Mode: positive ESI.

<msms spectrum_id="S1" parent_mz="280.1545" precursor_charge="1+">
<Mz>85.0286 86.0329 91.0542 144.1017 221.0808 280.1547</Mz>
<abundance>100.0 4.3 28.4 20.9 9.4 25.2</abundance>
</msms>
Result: [M]+ of Phenylacetyl-carnitine (C15H22NO4); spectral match. C[N+](C)(C)CC(CC(=O)O)OC(=O)Cc1ccccc1. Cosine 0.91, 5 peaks. tR 163 s.
Fragment ions: 85.0286: C4H5O2+ acylcarnitine marker | 91.0542: C7H7+ benzyl/tropylium | 144.1017: C7H14NO2+ | 221.0808: C12H13O4+ (*CC(CC(=O)O)OC(=O)Cc1ccccc1) | 280.1547: precursor

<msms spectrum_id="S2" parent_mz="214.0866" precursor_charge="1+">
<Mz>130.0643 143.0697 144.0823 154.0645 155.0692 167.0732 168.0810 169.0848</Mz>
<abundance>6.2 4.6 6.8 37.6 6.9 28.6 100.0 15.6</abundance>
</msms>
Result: Ion C13H12NO2+, likely [M+H]+ of C13H11NO2; structure open. tR 114 s.
Chance of each structure for C13H11NO2 [M+H]+: 0.05 5-(1H-indol-3-yl)penta-2,4-dienoic acid, O=C(O)C=CC=Cc1c[nH]c2ccccc12 | 0.05 2-(3H-pyrrolo[1,2-a]indol-3-yl)acetic acid, O=C(O)CC1C=Cn2c1cc1ccccc12 | 0.90 not listed
Fragment ions: 130.0643: C9H8N+ (C4H4O2 lost) | 154.0645: C11H8N+ (C2H4O2 lost) | 167.0732: C12H9N+• | 168.0810: C12H10N+ (CH2O2 lost)

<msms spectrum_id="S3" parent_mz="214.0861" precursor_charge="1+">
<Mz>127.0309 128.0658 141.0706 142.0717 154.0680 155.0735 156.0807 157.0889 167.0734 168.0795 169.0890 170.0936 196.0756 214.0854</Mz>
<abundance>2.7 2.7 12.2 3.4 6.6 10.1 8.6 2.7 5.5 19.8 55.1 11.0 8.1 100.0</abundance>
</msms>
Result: Ion C13H12NO2+, likely [M+H]+ of C13H11NO2; structure open. tR 64 s.
Fragment ions: 141.0706: C11H9+ (C2H3NO2 lost) | 155.0735: C11H9N+• | 156.0807: C11H10N+ (C2H2O2 lost) | 167.0734: C12H9N+• | 169.0890: C12H11N+• | 196.0756: C13H10NO+ (H2O lost) | 214.0854: precursor

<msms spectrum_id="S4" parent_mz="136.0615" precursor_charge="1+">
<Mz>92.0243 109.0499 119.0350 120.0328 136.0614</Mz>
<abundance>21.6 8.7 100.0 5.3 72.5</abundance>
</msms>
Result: Composition C5H6N5+; not identified further. Class: Imidazopyrimidines. tR 63 s.
Fragment ions: 92.0243: C4H2N3+ (CH4N2 lost) | 109.0499: C4H5N4+ (HCN lost) | 119.0350: C5H3N4+ (NH3 lost) | 136.0614: precursor

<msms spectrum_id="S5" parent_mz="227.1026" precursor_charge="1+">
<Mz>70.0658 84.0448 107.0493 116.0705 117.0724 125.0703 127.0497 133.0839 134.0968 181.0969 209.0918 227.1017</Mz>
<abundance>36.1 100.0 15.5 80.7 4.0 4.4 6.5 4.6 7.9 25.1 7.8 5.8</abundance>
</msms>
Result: Level 2: PyroGlu-Pro | C10H14N2O4 | [M+H]+ | O=C1CCC(C(=O)N2CCCC2C(=O)O)N1. Compound class: Organic acids and derivatives / Carboxylic acids and derivatives. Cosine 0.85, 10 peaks. tR 34 s.
Fragment ions: 70.0658: C4H8N+ pyrrolinium (proline/pyrrolidine immonium) | 84.0448: C4H6NO+ (*C1CCC(=O)N1) | 116.0705: C5H10NO2+ | 181.0969: C9H13N2O2+ (CH2O2 lost) | 209.0918: C10H13N2O3+ (H2O lost) | 227.1017: precursor

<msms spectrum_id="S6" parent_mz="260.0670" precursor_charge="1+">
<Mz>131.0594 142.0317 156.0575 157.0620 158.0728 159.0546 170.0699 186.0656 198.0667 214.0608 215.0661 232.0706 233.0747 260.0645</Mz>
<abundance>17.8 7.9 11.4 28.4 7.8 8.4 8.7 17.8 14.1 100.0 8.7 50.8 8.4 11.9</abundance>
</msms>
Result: Ion C12H10N3O4+, likely [M+H]+ of C12H9N3O4; structure open. tR 81 s.
Fragment ions: 131.0594: C8H7N2+ | 156.0575: C11H8O+• | 159.0546: C9H7N2O+ | 186.0656: C10H8N3O+ (C2H2O3 lost) | 198.0667: C11H8N3O+ (CH2O3 lost) | 214.0608: C11H8N3O2+ (CH2O2 lost) | 232.0706: C11H10N3O3+ (CO lost) | 260.0645: precursor

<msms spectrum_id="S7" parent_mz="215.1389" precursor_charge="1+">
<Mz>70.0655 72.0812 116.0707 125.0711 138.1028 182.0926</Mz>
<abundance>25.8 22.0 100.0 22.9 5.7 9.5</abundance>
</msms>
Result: Ion C10H19N2O3+, likely [M+H]+ of C10H18N2O3; structure open. Class: Carboxylic acids and derivatives. tR 26 s.
Fragment ions: 70.0655: C4H8N+ | 72.0812: C4H10N+ | 116.0707: C5H10NO2+ (C5H9NO lost) | 125.0711: C6H9N2O+ (C4H10O2 lost)

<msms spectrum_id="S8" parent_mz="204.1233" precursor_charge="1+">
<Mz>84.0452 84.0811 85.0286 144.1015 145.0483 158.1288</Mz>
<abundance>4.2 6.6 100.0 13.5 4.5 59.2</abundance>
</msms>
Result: Composition C9H18NO4+; not identified further. tR 19 s.
Fragment ions: 84.0452: C4H6NO+ | 84.0811: C5H10N+ | 85.0286: C4H5O2+ | 144.1015: C7H14NO2+ (C2H4O2 lost)

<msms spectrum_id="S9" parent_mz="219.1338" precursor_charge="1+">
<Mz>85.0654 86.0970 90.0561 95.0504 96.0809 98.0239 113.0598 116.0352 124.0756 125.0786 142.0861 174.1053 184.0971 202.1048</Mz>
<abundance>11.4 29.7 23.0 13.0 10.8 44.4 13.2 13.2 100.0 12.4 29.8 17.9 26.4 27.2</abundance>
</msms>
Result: Composition C9H19N2O4+; not identified further. tR 36 s.
Chance of each structure for C9H18N2O4 [M+H]+: 0.09 CC(C)(CN)C(O)C(=O)NCCC(=O)O | 0.04 Pantothenamide, CC(C)(CO)C(O)C(=O)NCCC(N)=O | 0.87 not listed
Fragment ions: 85.0654: C5H9O+ | 86.0970: C5H12N+ | 96.0809: C6H10N+ | 98.0239: C4H4NO2+ | 113.0598: C6H9O2+ | 116.0352: C4H6NO3+ | 124.0756: C7H10NO+ (C2H9NO3 lost) | 142.0861: C7H12NO2+ (C2H7NO2 lost) | 184.0971: C9H14NO3+ (H2O + NH3 lost)

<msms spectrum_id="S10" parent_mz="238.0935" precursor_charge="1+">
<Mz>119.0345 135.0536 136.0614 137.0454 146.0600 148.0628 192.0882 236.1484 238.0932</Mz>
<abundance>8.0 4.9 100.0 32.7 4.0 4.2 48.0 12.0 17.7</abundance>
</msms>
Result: Composition C9H12N5O3+; not identified further. Class: Imidazopyrimidines. tR 20 s.
Fragment ions: 119.0345: C5H3N4+ | 136.0614: C5H6N5+ | 137.0454: C5H5N4O+ | 192.0882: C8H10N5O+ (CH2O2 lost) | 238.0932: precursor

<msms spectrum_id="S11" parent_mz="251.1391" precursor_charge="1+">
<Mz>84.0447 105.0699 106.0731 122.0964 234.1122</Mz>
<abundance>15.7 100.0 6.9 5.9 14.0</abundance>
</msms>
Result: Ion C13H19N2O3+, likely [M+H]+ of C13H18N2O3; structure open. Class: Carboxylic acids and derivatives. tR 131 s.
Chance of each structure for C13H18N2O3 [M+H]+: 0.23 2-amino-5-oxo-5-(2-phenylethylamino)pentanoic acid, NC(CCC(=O)NCCc1ccccc1)C(=O)O (in silico) | 0.77 not listed
Fragment ions: 84.0447: C4H6NO+ | 105.0699: C8H9+ | 122.0964: C8H12N+ | 234.1122: C13H16NO3+ (NH3 lost)

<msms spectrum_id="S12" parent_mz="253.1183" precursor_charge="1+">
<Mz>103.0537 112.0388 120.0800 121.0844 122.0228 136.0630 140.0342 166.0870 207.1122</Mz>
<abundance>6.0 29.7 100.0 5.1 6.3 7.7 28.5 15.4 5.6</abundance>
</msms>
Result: Ion C12H17N2O4+, likely [M+H]+ of C12H16N2O4; structure open. Class: Carboxylic acids and derivatives. tR 50 s.
Chance of each structure for C12H16N2O4 [M+H]+: 0.06 H-Phe-Ser-OH, NC(Cc1ccccc1)C(=O)NC(CO)C(=O)O | 0.05 Ser-phe, NC(CO)C(=O)NC(Cc1ccccc1)C(=O)O | 0.89 not listed
Fragment ions: 103.0537: C8H7+ | 112.0388: C5H6NO2+ | 120.0800: C8H10N+ | 122.0228: C6H4NO2+ | 140.0342: C6H6NO3+ | 166.0870: C9H12NO2+ (C3H5NO2 lost) | 207.1122: C11H15N2O2+ (CH2O2 lost)

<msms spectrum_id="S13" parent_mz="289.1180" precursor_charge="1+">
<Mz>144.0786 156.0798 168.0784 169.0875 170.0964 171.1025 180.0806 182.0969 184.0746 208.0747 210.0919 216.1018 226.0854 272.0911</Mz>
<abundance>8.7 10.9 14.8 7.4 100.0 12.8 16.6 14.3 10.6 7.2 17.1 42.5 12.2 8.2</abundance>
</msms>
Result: Ion C15H17N2O4+, likely [M+H]+ of C15H16N2O4; structure open. tR 164 s.
Chance of each structure for C15H16N2O4 [M+H]+: 0.49 O=C(O)CCC1NC(C(=O)O)Cc2c1[nH]c1ccccc21 | 0.09 O=C(O)CCC1(C(=O)O)NCCc2c1[nH]c1ccccc21 | 0.42 not listed
Fragment ions: 156.0798: C11H10N+ | 168.0784: C9H12O3+• | 170.0964: C12H12N+ | 180.0806: C13H10N+ | 182.0969: C13H12N+ | 208.0747: C14H10NO+ (CH7NO3 lost) | 210.0919: C14H12NO+ (CH5NO3 lost) | 216.1018: C13H14NO2+ (C2H3NO2 lost) | 226.0854: C14H12NO2+ (CH5NO2 lost) | 272.0911: C15H14NO4+ (NH3 lost)

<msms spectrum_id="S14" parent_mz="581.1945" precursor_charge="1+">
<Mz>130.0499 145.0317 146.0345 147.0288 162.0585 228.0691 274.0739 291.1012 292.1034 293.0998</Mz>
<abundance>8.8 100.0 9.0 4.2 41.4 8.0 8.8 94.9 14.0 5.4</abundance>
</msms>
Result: Composition C22H37N4O10S2+; not identified further. Class: Carboxylic acids and derivatives. tR 48 s.
Fragment ions: 130.0499: C5H8NO3+ | 145.0317: C6H9O2S+ | 162.0585: C6H12NO2S+ | 228.0691: C10H14NO3S+ | 274.0739: C11H16NO5S+

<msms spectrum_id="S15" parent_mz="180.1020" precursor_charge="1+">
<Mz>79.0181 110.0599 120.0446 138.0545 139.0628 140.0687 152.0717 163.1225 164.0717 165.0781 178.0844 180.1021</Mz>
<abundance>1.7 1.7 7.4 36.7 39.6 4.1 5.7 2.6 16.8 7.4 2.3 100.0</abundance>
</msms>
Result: Ion C10H14NO2+, likely [M+H]+ of C10H13NO2; structure open. tR 49 s.
Fragment ions: 79.0181: C5H3O+ | 110.0599: C6H8NO+ (C4H6O lost) | 120.0446: C7H6NO+ (C3H8O lost) | 138.0545: C7H8NO2+ (C3H6 lost) | 139.0628: C7H9NO2+• | 165.0781: C9H11NO2+• | 180.1021: precursor

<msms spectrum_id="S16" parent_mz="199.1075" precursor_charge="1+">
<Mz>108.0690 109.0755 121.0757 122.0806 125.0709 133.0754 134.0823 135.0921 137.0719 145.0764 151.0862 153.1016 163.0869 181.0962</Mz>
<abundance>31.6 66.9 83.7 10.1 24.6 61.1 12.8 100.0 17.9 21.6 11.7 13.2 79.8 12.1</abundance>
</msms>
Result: Ion C9H15N2O3+, likely [M+H]+ of C9H14N2O3; structure open. Class: Diazines. tR 29 s.
Chance of each structure for C9H14N2O3 [M+H]+: 0.36 2-Methyl-3-(2',3',4'-trihydroxybutyl)pyrazine, Cc1nccnc1CC(O)C(O)CO | 0.17 4-(6-methylpyrazin-2-yl)butane-1,2,3-triol, Cc1cncc(CC(O)C(O)CO)n1 | 0.47 not listed
Fragment ions: 108.0690: C6H8N2+• | 109.0755: C6H9N2+ (C3H6O3 lost) | 121.0757: C7H9N2+ (C2H6O3 lost) | 125.0709: C6H9N2O+ (C3H6O2 lost) | 133.0754: C8H9N2+ (CH6O3 lost) | 135.0921: C8H11N2+ (CH2O2 + H2O lost) | 145.0764: C9H9N2+ (3 H2O lost) | 151.0862: C8H11N2O+ (CH4O2 lost) | 153.1016: C8H13N2O+ (CH2O2 lost) | 163.0869: C9H11N2O+ (2 H2O lost) | 181.0962: C9H13N2O2+ (H2O lost)

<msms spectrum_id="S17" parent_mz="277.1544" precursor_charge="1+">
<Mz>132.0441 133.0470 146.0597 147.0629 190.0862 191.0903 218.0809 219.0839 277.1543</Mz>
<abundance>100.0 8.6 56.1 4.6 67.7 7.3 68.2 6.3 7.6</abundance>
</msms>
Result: Ion formula probably C15H21N2O3+. tR 79 s.
Chance of each structure for C15H21N2O3 [M]+: 0.13 C[N+](C)(C)CCOC(=O)CC1C(=O)Nc2ccccc21 (in silico) | 0.87 not listed
Fragment ions: 132.0441: C8H6NO+ | 146.0597: C9H8NO+ | 190.0862: C11H12NO2+ (C4H9NO lost) | 218.0809: C12H12NO3+ (C3H9N lost) | 277.1543: precursor

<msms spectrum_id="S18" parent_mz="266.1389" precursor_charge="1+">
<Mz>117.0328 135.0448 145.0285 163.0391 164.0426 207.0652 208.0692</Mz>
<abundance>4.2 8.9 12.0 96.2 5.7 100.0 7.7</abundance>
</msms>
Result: [M]+ of C14H20NO4. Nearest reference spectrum Caffeoylcholine, C[N+](C)(C)CCOC(=O)C=Cc1ccc(O)c(O)c1; the fit is partial, so an isomer is as likely. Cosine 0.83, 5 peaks. tR 65 s.
Fragment ions: 117.0328: C8H5O+ | 135.0448: C8H7O2+ | 145.0285: C9H5O2+ | 163.0391: C9H7O3+ | 207.0652: C11H11O4+ (C3H9N lost)

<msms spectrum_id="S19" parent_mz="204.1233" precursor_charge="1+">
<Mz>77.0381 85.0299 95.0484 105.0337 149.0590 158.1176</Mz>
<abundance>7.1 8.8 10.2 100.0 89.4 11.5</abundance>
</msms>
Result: Composition C9H18NO4+; not identified further. tR 92 s.
Fragment ions: 77.0381: C6H5+ | 95.0484: C6H7O+ | 105.0337: C7H5O+ (C2H13NO3 lost) | 158.1176: C8H16NO2+ (CH2O2 lost)

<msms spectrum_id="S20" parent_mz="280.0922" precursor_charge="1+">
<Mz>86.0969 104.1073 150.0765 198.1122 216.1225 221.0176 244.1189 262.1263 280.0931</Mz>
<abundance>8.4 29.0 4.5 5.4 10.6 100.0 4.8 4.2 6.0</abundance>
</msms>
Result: Best structure, with high confidence: Glycero-3-phosphocholine, C[N+](C)(C)CCOP(=O)([O-])OCC(O)CO (C8H20NO6P, [M+Na]+). Class: Glycerophospholipids. tR 15 s.
Chance of each structure for C8H20NO6P [M+Na]+: 0.93 Glycero-3-phosphocholine, C[N+](C)(C)CCOP(=O)([O-])OCC(O)CO | 0.07 not listed
Fragment ions: 86.0969: C5H12N+ | 104.1073: C5H14NO+ choline | 221.0176: C5H11NaO6P+ (*CCOP(=O)([O-])OCC(O)CO) | 280.0931: precursor

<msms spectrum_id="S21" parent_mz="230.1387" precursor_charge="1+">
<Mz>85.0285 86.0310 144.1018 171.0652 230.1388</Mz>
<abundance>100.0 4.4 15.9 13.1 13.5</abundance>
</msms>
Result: CAR 4:1, C11H19NO4, [M+H]+; acylcarnitine by its class-specific fragments. The chain is known only by its carbons and double bonds. tR 26 s.
Fragment ions: 85.0285: C4H5O2+ | 144.1018: C7H14NO2+ (C4H6O2 lost) | 171.0652: C8H11O4+ (C3H9N lost) | 230.1388: precursor

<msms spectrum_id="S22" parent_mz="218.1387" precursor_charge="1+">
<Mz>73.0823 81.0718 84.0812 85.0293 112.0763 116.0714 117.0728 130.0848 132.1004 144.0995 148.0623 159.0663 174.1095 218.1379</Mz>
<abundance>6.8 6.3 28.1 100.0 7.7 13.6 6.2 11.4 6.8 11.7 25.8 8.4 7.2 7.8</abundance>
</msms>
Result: Composition C10H20NO4+; not identified further. tR 25 s.
Fragment ions: 84.0812: C5H10N+ | 85.0293: C4H5O2+ | 112.0763: C6H10NO+ | 116.0714: C5H10NO2+ | 218.1379: precursor

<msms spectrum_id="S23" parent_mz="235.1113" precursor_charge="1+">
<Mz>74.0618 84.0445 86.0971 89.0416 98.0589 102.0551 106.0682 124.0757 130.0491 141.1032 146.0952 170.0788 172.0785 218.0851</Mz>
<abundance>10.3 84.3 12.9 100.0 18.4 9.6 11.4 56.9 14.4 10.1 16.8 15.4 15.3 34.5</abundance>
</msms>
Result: Ion C9H19N2O3S+, likely [M+H]+ of C9H18N2O3S; structure open. Class: Carboxylic acids and derivatives. tR 35 s.
Chance of each structure for C9H18N2O3S [M+H]+: 0.20 CSCCCNC(=O)CCC(N)C(=O)O (in silico) | 0.03 CSCCCNC(CCC(N)=O)C(=O)O | 0.77 not listed
Fragment ions: 84.0445: C4H6NO+ | 86.0971: C5H12N+ | 89.0416: C4H9S+ | 102.0551: C4H8NO2+ | 106.0682: C4H12NS+ | 124.0757: C7H10NO+ | 130.0491: C5H8NO3+ | 172.0785: C8H14NOS+ (CH5NO2 lost) | 218.0851: C9H16NO3S+ (NH3 lost)

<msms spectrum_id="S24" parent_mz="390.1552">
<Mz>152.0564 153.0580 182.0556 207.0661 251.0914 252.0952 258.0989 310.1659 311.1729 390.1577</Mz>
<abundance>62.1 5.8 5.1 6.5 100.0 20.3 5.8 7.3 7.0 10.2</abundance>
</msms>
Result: No confident match or formula. tR 49 s.

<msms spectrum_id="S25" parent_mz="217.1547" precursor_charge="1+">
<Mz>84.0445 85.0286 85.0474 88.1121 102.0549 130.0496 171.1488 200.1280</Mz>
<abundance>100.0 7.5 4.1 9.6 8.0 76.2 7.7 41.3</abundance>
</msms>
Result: Ion C10H21N2O3+, likely [M+H]+ of C10H20N2O3; structure open. Class: Carboxylic acids and derivatives. tR 87 s.
Chance of each structure for C10H20N2O3 [M+H]+: 0.17 2-amino-5-oxo-5-(pentylamino)pentanoic acid, CCCCCNC(=O)CCC(N)C(=O)O | 0.08 CC(C)CCNC(=O)CCC(N)C(=O)O (in silico) | 0.05 2-amino-5-(2-methylbutylamino)-5-oxopentanoic acid, CCC(C)CNC(=O)CCC(N)C(=O)O (in silico) | 0.70 not listed
Fragment ions: 84.0445: C4H6NO+ | 85.0286: C4H5O2+ | 88.1121: C5H14N+ | 102.0549: C4H8NO2+ | 130.0496: C5H8NO3+ (C5H13N lost) | 171.1488: C9H19N2O+ (CH2O2 lost) | 200.1280: C10H18NO3+ (NH3 lost)

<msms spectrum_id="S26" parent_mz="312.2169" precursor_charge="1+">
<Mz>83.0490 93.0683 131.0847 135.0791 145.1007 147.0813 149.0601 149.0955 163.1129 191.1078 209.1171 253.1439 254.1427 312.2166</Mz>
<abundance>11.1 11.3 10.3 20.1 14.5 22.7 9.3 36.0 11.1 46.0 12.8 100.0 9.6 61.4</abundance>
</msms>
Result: Ion C17H30NO4+, likely [M]+ of C17H30NO4; structure open. tR 114 s.
Chance of each structure for C17H30NO4 [M]+: 0.11 C[N+](C)(C)CCOC(=O)CC1CCC(=O)C1CC=CCCO (in silico) | 0.89 not listed
Fragment ions: 83.0490: C5H7O+ | 131.0847: C10H11+ | 145.1007: C11H13+ | 147.0813: C10H11O+ | 149.0601: C9H9O2+ | 149.0955: C10H13O+ | 209.1171: C12H17O3+ | 253.1439: C14H21O4+ (C3H9N lost) | 312.2166: precursor

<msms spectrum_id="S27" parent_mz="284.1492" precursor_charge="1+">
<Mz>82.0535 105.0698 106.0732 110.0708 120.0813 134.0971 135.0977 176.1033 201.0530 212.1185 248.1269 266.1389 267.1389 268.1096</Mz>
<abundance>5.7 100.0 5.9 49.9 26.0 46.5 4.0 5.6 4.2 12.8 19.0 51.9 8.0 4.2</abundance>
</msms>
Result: Ion C14H22NO5+, likely [M+H]+ of C14H21NO5; structure open. tR 52 s.
Fragment ions: 105.0698: C8H9+ | 120.0813: C8H10N+ | 134.0971: C9H12N+ | 266.1389: C14H20NO4+ (H2O lost)

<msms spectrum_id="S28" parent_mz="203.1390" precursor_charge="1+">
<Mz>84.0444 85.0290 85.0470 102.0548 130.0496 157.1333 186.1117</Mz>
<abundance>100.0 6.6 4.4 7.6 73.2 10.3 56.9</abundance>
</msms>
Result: Ion C9H19N2O3+, likely [M+H]+ of C9H18N2O3; structure open. Class: Carboxylic acids and derivatives. tR 35 s.
Fragment ions: 84.0444: C4H6NO+ | 85.0290: C4H5O2+ | 102.0548: C4H8NO2+ | 130.0496: C5H8NO3+ (C4H11N lost) | 157.1333: C8H17N2O+ (CH2O2 lost) | 186.1117: C9H16NO3+ (NH3 lost)

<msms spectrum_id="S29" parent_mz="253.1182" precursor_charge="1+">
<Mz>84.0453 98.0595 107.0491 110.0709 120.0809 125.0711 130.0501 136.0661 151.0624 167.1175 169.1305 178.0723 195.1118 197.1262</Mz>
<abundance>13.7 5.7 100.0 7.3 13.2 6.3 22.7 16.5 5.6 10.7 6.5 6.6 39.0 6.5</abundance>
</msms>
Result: Ion C12H17N2O4+, likely [M+H]+ of C12H16N2O4; structure open. Class: Carboxylic acids and derivatives. tR 27 s.
Chance of each structure for C12H16N2O4 [M+H]+: 0.10 NC(CCC(=O)NCc1ccc(O)cc1)C(=O)O | 0.04 NC(=O)CCC(NCc1ccc(O)cc1)C(=O)O | 0.86 not listed
Fragment ions: 84.0453: C4H6NO+ | 98.0595: C5H8NO+ | 107.0491: C7H7O+ | 120.0809: C8H10N+ | 125.0711: C6H9N2O+ | 130.0501: C5H8NO3+ | 167.1175: C9H15N2O+ (C3H2O3 lost) | 195.1118: C10H15N2O2+ (C2H2O2 lost)

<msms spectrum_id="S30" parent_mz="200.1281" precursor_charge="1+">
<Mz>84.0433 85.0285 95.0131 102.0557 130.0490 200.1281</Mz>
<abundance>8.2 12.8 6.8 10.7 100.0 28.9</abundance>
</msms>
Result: Composition C10H18NO3+; not identified further. Another ion of the same compound would help confirm this. tR 88 s.
Fragment ions: 85.0285: C4H5O2+ | 95.0131: C5H3O2+ | 102.0557: C4H8NO2+ (C6H10O lost) | 130.0490: C5H8NO3+ (C5H10 lost) | 200.1281: precursor

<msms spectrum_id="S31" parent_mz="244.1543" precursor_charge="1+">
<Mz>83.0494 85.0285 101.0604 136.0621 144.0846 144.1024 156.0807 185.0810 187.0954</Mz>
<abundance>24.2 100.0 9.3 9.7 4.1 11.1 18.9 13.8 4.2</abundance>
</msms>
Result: acylcarnitine; CAR 5:1; C12H21NO4; [M+H]+. tR 86 s.
Fragment ions: 83.0494: C5H7O+ | 85.0285: C4H5O2+ | 101.0604: C5H9O2+ | 144.1024: C7H14NO2+ | 156.0807: C11H10N+ (CH12O4 lost) | 185.0810: C9H13O4+ (C3H9N lost) | 187.0954: C9H15O4+ (C3H7N lost)

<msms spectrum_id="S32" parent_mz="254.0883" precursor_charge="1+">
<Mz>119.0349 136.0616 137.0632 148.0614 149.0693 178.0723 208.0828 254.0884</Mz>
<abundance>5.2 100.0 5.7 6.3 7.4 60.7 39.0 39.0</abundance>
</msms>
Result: Composition C9H12N5O4+; not identified further. Class: Imidazopyrimidines. tR 18 s.
Fragment ions: 119.0349: C5H3N4+ | 136.0616: C5H6N5+ | 148.0614: C6H6N5+ | 178.0723: C7H8N5O+ (C2H4O3 lost) | 208.0828: C8H10N5O2+ (CH2O2 lost) | 254.0884: precursor

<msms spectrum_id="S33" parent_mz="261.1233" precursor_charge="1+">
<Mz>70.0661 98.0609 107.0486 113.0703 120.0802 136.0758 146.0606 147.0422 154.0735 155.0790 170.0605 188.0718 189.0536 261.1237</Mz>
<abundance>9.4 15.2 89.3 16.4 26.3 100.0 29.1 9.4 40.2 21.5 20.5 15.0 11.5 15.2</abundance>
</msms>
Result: [M+H]+ of C14H16N2O3. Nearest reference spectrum cyclo(tyrosyl-prolyl), O=C1C(Cc2ccc(O)cc2)N=C(O)C2CCCN12; the fit is partial, so an isomer is as likely. Class: Carboxylic acids and derivatives. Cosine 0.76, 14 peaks. tR 96 s.
Fragment ions: 98.0609: C5H8NO+ | 107.0486: C7H7O+ | 113.0703: C5H9N2O+ | 136.0758: C8H10NO+ | 154.0735: C7H10N2O2+• | 261.1237: precursor

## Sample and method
Source given for the study: food metagenome
Acquired on: maXis
Sample: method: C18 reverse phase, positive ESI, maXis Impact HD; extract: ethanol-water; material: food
Title: GFOP - Food - Plate1-26;28
Accession: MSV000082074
